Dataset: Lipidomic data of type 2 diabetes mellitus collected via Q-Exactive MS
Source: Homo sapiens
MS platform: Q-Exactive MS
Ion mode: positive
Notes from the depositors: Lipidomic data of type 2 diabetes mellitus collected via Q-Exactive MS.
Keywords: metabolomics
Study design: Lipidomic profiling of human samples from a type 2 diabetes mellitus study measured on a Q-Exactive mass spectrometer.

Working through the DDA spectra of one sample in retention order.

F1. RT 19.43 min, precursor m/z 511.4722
57.0707 : 78 = C4H9+; 71.0862 : 100 = C5H11+; 83.0497 : 4 = C5H7O+; 85.1017 : 67 = C6H13+; 99.1172 : 8 = C7H15+; 101.0601 : 34 = C5H9O2+; 111.0442 : 38 = C6H7O2+; 113.1327 : 9 = C8H17+; 129.0546 : 42 = C6H9O3+; 147.0647 : 26 = C6H11O4+; 311.2572 : 31; 329.2674 : 8; 356.3881 : 72; 357.3904 : 25
Call: Ion formula C32H63O4+; adduct and structure open. Class: Fatty Acyls.

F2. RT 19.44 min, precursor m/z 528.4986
57.0707 : 67 = C4H9+; 71.0862 : 100 = C5H11+; 80.9485 : 6; 85.1017 : 51 = C6H13+; 87.0446 : 5 = C4H7O2+; 92.0237 : 16; 101.0599 : 41 = C5H9O2+; 111.0443 : 36 = C6H7O2+; 129.0546 : 38 = C6H9O3+; 147.0654 : 9 = C6H11O4+; 311.2578 : 36; 329.2676 : 16; 477.9026 : 5; 511.4699 : 22
Call: Likely formula C32H62O4 ([M+NH4]+, ion C32H66NO4+). Class: Fatty Acyls.
Ranked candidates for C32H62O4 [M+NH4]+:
  bis(11-methyldodecyl) hexanedioate, CC(C)CCCCCCCCCCOC(=O)CCCCC(=O)OCCCCCCCCCCC(C)C, p=23%
  ditridecyl hexanedioate, CCCCCCCCCCCCCOC(=O)CCCCC(=O)OCCCCCCCCCCCCC, p=6%
  bis(3-butylnonyl) hexanedioate, CCCCCCC(CCCC)CCOC(=O)CCCCC(=O)OCCC(CCCC)CCCCCC, p=5%
  not listed, p=66%

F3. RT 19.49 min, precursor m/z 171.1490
55.0549 : 4 = C4H7+; 70.0659 : 6 = C4H8N+; 72.0450 : 56 = C3H6NO+ (loss of C6H13N); 72.0812 : 3 = C4H10N+ (loss of C5H9NO); 83.0860 : 15 = C6H11+ (loss of C3H8N2O); 89.0714 : 75 = C3H9N2O+ (loss of C6H10); 111.0919 : 21 = C6H11N2+ (loss of C3H8O); 171.1488 : 100 = C9H19N2O+ precursor
Call: Likely formula C9H18N2O ([M+H]+, ion C9H19N2O+).
Ranked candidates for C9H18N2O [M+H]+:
  3-Cyclohexyl-1,1-dimethylurea, CN(C)C(=O)NC1CCCCC1, p=28%
  not listed, p=72%

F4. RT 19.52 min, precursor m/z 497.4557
57.0707 : 83 = C4H9+; 71.0862 : 100 = C5H11+; 83.0496 : 8 = C5H7O+; 85.1017 : 71 = C6H13+; 92.0200 : 9; 99.1171 : 13 = C7H15+; 101.0601 : 48 = C5H9O2+; 111.0443 : 46 = C6H7O2+; 113.1328 : 5 = C8H17+; 129.0547 : 52 = C6H9O3+; 147.0653 : 26 = C6H11O4+; 184.0733 : 15; 297.2408 : 18; 311.2567 : 16
Call: Ion formula C31H61O4+; adduct and structure open. Class: Fatty Acyls.

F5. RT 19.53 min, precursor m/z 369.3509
69.0705 : 14 = C5H9+; 81.0704 : 30 = C6H9+; 95.0859 : 35 = C7H11+; 97.1014 : 12 = C7H13+; 107.0858 : 16 = C8H11+; 109.1013 : 28 = C8H13+; 121.1014 : 14 = C9H13+; 133.1008 : 12 = C10H13+; 135.1167 : 25 = C10H15+; 147.1165 : 36 = C11H15+; 149.1322 : 16 = C11H17+; 161.1322 : 35 = C12H17+; 175.1483 : 13 = C13H19+; 369.3509 : 100 = C27H45+ precursor
Call: Ion formula C27H45+; adduct and structure open. Class: Steroids and steroid derivatives.
Ranked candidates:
  Cholestan-3-One, CC(C)CCCC(C)C1CCC2C3CCC4CC(=O)CCC4(C)C3CCC12C as [M+H-H2O]+, p=18%
  5-beta-cholestan-3-beta,6-beta-diol, CC(C)CCCC(C)C1CCC2C3CC(O)C4CC(O)CCC4(C)C3CCC12C as [M+H-2H2O]+, p=7%
  5beta-cholestane-3alpha,7alpha-diol, CC(C)CCCC(C)C1CCC2C3C(O)CC4CC(O)CCC4(C)C3CCC12C as [M+H-2H2O]+, p=6%
  5alpha-Hydroxycholesterol, CC(C)CCCC(C)C1CCC2C3CCC4(O)CC(O)CCC4(C)C3CCC12C as [M+H-2H2O]+, p=6%
  CC(C)CCCC(C)C1CCC2C3CCC4CC(O)CC(O)C4(C)C3CCC12C as [M+H-2H2O]+, p=5%
  not listed, p=58%
